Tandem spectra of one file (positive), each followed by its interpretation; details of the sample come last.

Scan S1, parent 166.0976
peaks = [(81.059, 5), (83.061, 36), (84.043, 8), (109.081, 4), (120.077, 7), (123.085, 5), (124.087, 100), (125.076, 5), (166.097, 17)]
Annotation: Ion C8H12N3O+, likely [M+H]+ of C8H11N3O; structure open. RT = 5.5 min.
Ranked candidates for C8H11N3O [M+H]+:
- 1-(4,6-dimethyl-1,3,5-triazin-2-yl)propan-2-one, CC(=O)Cc1nc(C)nc(C)n1, p=0.21
- CC(=O)Nc1cnc(C)nc1C (in silico), p=0.11
- other, p=0.68
Fragment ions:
- 166.097 C8H12N3O+ (precursor)
- 124.087 C6H10N3+ (loss of C2H2O)
- 83.061 C4H7N2+ (loss of C4H5NO)

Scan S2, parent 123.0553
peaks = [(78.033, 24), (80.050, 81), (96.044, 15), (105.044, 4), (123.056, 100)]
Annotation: Best structure, with high confidence: Nicotinamide, NC(=O)c1cccnc1 (C6H6N2O, [M+H]+). RT = 5.3 min.
Ranked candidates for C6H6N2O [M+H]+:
- Nicotinamide, NC(=O)c1cccnc1, p=0.90
- other, p=0.10
Fragment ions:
- 123.056 C6H7N2O+ (precursor)
- 105.044 C6H5N2+ (loss of H2O)
- 96.044 C5H6NO+ (loss of HCN)
- 80.050 C5H6N+ (loss of HNCO)
- 78.033 C5H4N+ (loss of CH3NO)

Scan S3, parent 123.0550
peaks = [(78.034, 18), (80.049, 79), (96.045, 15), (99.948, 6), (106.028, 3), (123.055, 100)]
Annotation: Best structure, with high confidence: Nicotinamide, NC(=O)c1cccnc1 (C6H6N2O, [M+H]+). RT = 7.0 min.
Ranked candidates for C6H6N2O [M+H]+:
- Nicotinamide, NC(=O)c1cccnc1, p=0.90
- other, p=0.10
Fragment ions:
- 123.055 C6H7N2O+ (precursor)
- 106.028 C6H4NO+ (loss of NH3)
- 96.045 C5H6NO+ (loss of HCN)
- 80.049 C5H6N+ (loss of HNCO)
- 78.034 C5H4N+ (loss of CH3NO)

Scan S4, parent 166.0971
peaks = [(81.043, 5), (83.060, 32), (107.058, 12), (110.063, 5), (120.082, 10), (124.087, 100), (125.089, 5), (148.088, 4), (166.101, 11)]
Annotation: Ion C8H12N3O+, likely [M+H]+ of C8H11N3O; structure open. RT = 6.1 min.
Ranked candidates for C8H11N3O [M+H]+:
- N-(4,6-dimethylpyrimidin-2-yl)acetamide, CC(=O)Nc1nc(C)cc(C)n1, p=0.05
- N-(2,5-dimethylpyrimidin-4-yl)acetamide, CC(=O)Nc1nc(C)ncc1C (in silico), p=0.05
- other, p=0.90
Fragment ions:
- 148.088 C8H10N3+ (loss of H2O)
- 124.087 C6H10N3+ (loss of C2H2O)
- 83.060 C4H7N2+ (loss of C4H5NO)

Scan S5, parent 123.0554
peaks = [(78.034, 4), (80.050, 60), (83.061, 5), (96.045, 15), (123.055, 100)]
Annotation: Neutral formula C6H6N2O ([M+H]+); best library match Nicotinamide, SMILES c1ccncc1C(=N)O. Could also be Isonicotinamide (NC(=O)c1ccncc1). RT = 5.2 min.
Fragment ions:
- 123.055 C6H7N2O+ (precursor)
- 96.045 C5H6NO+ (loss of HCN)
- 80.050 C5H6N+ (loss of HNCO)
- 78.034 C5H4N+ (loss of CH3NO)

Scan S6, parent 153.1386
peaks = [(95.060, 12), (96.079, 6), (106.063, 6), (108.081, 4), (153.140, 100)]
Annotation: Composition C9H17N2+; not identified further. RT = 6.1 min.
Fragment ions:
- 153.140 C9H17N2+ (precursor)
- 108.081 C7H10N+ (loss of C2H7N)
- 95.060 C5H7N2+ (loss of C4H10)

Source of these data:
Organism or sample type: Mus musculus
MS platform: maXis
Preparation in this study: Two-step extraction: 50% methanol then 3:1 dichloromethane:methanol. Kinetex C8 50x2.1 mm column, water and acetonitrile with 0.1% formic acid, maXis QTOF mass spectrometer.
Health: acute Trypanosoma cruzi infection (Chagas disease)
Material: heart tissue
Dataset: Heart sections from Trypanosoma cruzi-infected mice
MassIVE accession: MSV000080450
